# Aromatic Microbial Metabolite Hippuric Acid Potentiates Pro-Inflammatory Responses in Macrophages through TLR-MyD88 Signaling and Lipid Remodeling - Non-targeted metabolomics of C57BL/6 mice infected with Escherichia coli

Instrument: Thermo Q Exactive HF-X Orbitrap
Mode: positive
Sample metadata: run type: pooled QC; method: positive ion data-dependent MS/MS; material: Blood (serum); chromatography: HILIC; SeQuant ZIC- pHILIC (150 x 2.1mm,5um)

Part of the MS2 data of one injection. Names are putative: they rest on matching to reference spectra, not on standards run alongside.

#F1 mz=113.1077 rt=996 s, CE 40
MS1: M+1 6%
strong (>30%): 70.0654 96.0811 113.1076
Ion formula C6H13N2+; adduct and structure open.
Candidates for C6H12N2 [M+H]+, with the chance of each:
- 6% 2,4,5-trimethyl-2,3-dihydro-1H-imidazole, CC1=C(C)NC(C)N1
- 6% 5,6-dimethyl-1,2,3,6-tetrahydropyrazine, CC1=NCCNC1C
- 6% 1,2,3,6,7,8-hexahydro-1,4-diazocine, C1=NCCNCCC1
- 3% 1-[(2R)-pyrrolidin-2-yl]ethanimine, CC(=N)C1CCCN1
- 79% not listed
Assigned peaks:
- m/z 70.0654 C4H8N+ (C2H5N lost)
- m/z 96.0811 C6H10N+ (NH3 lost)
- m/z 113.1076 precursor

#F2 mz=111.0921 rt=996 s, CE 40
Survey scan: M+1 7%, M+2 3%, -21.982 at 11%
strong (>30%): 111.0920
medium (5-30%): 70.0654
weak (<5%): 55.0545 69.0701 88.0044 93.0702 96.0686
Ion formula C6H11N2+; adduct and structure open.
Assigned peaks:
- m/z 69.0701 C5H9+ (CH2N2 lost)
- m/z 70.0654 C4H8N+ (C2H3N lost)
- m/z 111.0920 precursor

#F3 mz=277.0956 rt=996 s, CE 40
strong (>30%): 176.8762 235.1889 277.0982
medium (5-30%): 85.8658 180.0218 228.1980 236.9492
No confident match or formula.

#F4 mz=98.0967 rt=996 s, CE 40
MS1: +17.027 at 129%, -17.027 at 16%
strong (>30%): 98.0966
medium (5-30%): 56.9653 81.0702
Ion formula C6H12N+; adduct and structure open.
Assigned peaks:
- m/z 81.0702 C6H9+ (NH3 lost)
- m/z 98.0966 precursor

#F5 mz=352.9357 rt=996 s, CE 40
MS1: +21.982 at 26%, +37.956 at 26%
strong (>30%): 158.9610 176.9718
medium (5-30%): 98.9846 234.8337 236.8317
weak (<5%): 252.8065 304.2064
No annotation.

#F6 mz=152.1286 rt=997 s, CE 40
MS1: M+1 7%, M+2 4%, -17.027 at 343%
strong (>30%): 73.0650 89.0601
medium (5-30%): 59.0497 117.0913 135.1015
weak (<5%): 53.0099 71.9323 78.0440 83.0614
Likely formula C6H14O3 ([M+NH4]+, ion C6H18NO3+). Likely class: Organooxygen compounds.
Candidates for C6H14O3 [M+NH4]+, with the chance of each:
- 60% 2-(2-Ethoxyethoxy)ethanol, CCOCCOCCO
- 40% not listed
Assigned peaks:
- m/z 59.0497 C3H7O+ (C3H11NO2 lost)
- m/z 73.0650 C4H9O+ (C2H9NO2 lost)
- m/z 89.0601 C4H9O2+ (C2H9NO lost)
- m/z 117.0913 C6H13O2+ (H2O + NH3 lost)
- m/z 135.1015 C6H15O3+ (NH3 lost)

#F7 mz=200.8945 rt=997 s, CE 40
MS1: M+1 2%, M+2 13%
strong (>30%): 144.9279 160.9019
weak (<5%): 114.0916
Unassigned.

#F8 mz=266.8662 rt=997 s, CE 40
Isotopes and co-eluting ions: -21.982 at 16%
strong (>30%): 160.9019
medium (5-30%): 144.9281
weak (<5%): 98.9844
No annotation.

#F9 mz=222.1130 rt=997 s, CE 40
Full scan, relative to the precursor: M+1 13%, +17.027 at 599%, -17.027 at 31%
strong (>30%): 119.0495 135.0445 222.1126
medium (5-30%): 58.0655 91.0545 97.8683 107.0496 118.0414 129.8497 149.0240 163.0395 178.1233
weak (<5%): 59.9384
Likely formula C12H16NO3 ([M]+, ion C12H16NO3+).
Candidates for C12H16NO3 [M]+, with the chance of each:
- 20% C[N+](C)(C)CC(=O)c1ccc(C(=O)O)cc1 (in silico)
- 80% not listed
Assigned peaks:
- m/z 58.0655 C3H8N+
- m/z 91.0545 C7H7+
- m/z 107.0496 C7H7O+
- m/z 118.0414 C8H6O+•
- m/z 119.0495 C8H7O+
- m/z 135.0445 C8H7O2+ (C4H9NO lost)
- m/z 149.0240 C8H5O3+ (C4H11N lost)
- m/z 163.0395 C9H7O3+ (C3H9N lost)
- m/z 178.1233 C11H16NO+ (CO2 lost)
- m/z 222.1126 precursor

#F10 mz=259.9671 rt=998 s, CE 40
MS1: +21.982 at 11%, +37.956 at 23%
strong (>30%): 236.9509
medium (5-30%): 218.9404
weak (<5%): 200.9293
Unassigned.

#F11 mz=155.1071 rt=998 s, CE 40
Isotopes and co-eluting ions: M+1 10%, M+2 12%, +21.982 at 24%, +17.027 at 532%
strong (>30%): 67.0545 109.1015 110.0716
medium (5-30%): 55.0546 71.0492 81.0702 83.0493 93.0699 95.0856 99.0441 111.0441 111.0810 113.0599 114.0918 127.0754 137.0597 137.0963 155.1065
Ion formula C9H15O2+; adduct and structure open.
Assigned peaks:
- m/z 55.0546 C4H7+
- m/z 67.0545 C5H7+ (C4H8O2 lost)
- m/z 71.0492 C4H7O+ (C5H8O lost)
- m/z 81.0702 C6H9+ (C3H6O2 lost)
- m/z 83.0493 C5H7O+ (C4H8O lost)
- m/z 93.0699 C7H9+ (C2H6O2 lost)
- m/z 95.0856 C7H11+ (C2H4O2 lost)
- m/z 99.0441 C5H7O2+ (C4H8 lost)
- m/z 109.1015 C8H13+ (CH2O2 lost)
- m/z 111.0441 C6H7O2+ (C3H8 lost)
- m/z 111.0810 C7H11O+ (C2H4O lost)
- m/z 113.0599 C6H9O2+ (C3H6 lost)
- m/z 127.0754 C7H11O2+ (C2H4 lost)
- m/z 137.0963 C9H13O+ (H2O lost)
- m/z 155.1065 precursor

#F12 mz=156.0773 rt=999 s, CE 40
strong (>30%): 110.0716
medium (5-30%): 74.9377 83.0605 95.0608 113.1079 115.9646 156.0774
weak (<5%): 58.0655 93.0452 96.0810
Level 3: C6H9N3O2 | [M+H]+ | histidine or isomer | C(=O)(O)C(N)Cc1cnc[nH]1. Belongs to Organic acids and derivatives > Carboxylic acids and derivatives.
Assigned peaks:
- m/z 83.0605 C4H7N2+ (C2H3NO2 lost)
- m/z 93.0452 C5H5N2+ (CH5NO2 lost)
- m/z 95.0608 C5H7N2+ (CH3NO2 lost)
- m/z 110.0716 C5H8N3+ (CH2O2 lost)
- m/z 156.0774 precursor

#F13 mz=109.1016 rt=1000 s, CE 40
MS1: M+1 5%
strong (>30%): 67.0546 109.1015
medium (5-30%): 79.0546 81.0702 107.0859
Ion formula C8H13+; adduct and structure open.
Assigned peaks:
- m/z 67.0546 C5H7+ (C3H6 lost)
- m/z 79.0546 C6H7+ (C2H6 lost)
- m/z 81.0702 C6H9+ (C2H4 lost)
- m/z 109.1015 precursor

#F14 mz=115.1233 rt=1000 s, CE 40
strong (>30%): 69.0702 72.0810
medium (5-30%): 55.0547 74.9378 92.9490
Ion formula C6H15N2+; adduct and structure open.
Candidates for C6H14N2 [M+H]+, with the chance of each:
- 14% 1-ethylpiperazine, CCN1CCNCC1
- 5% 1,2-diethyl-3-methyldiaziridine, CCN1C(C)N1CC
- 81% not listed
Assigned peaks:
- m/z 55.0547 C4H7+ (C2H8N2 lost)
- m/z 69.0702 C5H9+ (CH6N2 lost)
- m/z 72.0810 C4H10N+ (C2H5N lost)

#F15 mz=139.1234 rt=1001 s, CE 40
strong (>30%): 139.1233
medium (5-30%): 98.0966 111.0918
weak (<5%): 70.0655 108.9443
Ion formula C8H15N2+; adduct and structure open.
Assigned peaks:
- m/z 70.0655 C4H8N+ (C4H7N lost)
- m/z 98.0966 C6H12N+ (C2H3N lost)
- m/z 111.0918 C6H11N2+ (C2H4 lost)
- m/z 139.1233 precursor

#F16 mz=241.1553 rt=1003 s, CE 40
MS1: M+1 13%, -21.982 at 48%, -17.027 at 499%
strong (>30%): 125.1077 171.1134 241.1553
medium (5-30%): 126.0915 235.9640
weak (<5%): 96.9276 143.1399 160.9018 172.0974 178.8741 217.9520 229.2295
Ion formula C12H21N2O3+; adduct and structure open. Likely class: Carboxylic acids and derivatives.
Assigned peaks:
- m/z 125.1077 C7H13N2+
- m/z 126.0915 C7H12NO+
- m/z 171.1134 C8H15N2O2+ (C4H6O lost)
- m/z 241.1553 precursor

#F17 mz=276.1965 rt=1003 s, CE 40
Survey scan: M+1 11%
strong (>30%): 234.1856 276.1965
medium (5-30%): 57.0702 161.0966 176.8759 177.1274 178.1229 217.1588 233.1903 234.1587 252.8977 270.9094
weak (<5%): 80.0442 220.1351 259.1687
Ion formula C17H26NO2+; adduct and structure open.
Candidates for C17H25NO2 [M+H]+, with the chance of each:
- 10% CC(C)(C)c1cc(C2CC(=O)N2)cc(C(C)(C)C)c1O (in silico)
- 3% 3-(3,5-ditert-butyl-2-hydroxyphenyl)prop-2-enamide, CC(C)(C)c1cc(C=CC(N)=O)c(O)c(C(C)(C)C)c1
- 87% not listed
Assigned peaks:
- m/z 57.0702 C4H9+
- m/z 161.0966 C11H13O+
- m/z 177.1274 C12H17O+ (C5H9NO lost)
- m/z 178.1229 C11H16NO+ (C6H10O lost)
- m/z 217.1588 C15H21O+ (C2H5NO lost)
- m/z 233.1903 C16H25O+ (HNCO lost)
- m/z 234.1856 C15H24NO+ (C2H2O lost)
- m/z 276.1965 precursor

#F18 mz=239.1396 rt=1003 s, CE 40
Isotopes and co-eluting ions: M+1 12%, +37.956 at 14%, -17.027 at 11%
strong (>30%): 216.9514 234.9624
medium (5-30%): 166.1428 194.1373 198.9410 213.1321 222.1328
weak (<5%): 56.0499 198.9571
Unassigned.

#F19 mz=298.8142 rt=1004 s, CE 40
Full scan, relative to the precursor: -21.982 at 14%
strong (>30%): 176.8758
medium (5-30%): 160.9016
Unassigned.

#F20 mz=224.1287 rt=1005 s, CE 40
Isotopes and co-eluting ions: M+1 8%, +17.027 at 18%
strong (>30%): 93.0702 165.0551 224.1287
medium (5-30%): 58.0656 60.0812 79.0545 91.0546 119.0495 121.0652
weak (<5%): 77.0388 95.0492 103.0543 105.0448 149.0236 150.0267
Ion formula C12H18NO3+; adduct and structure open.
Candidates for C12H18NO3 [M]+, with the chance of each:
- 10% tyrosine betaine, C[N+](C)(C)C(Cc1ccc(O)cc1)C(=O)O
- 5% C[N+](C)(C)CC(OC(=O)O)c1ccccc1 (in silico)
- 85% not listed
Assigned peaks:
- m/z 58.0656 C3H8N+
- m/z 60.0812 C3H10N+
- m/z 77.0388 C6H5+
- m/z 79.0545 C6H7+
- m/z 91.0546 C7H7+
- m/z 93.0702 C7H9+
- m/z 95.0492 C6H7O+
- m/z 103.0543 C8H7+
- m/z 119.0495 C8H7O+
- m/z 121.0652 C8H9O+
- m/z 165.0551 C9H9O3+ (C3H9N lost)
- m/z 224.1287 precursor
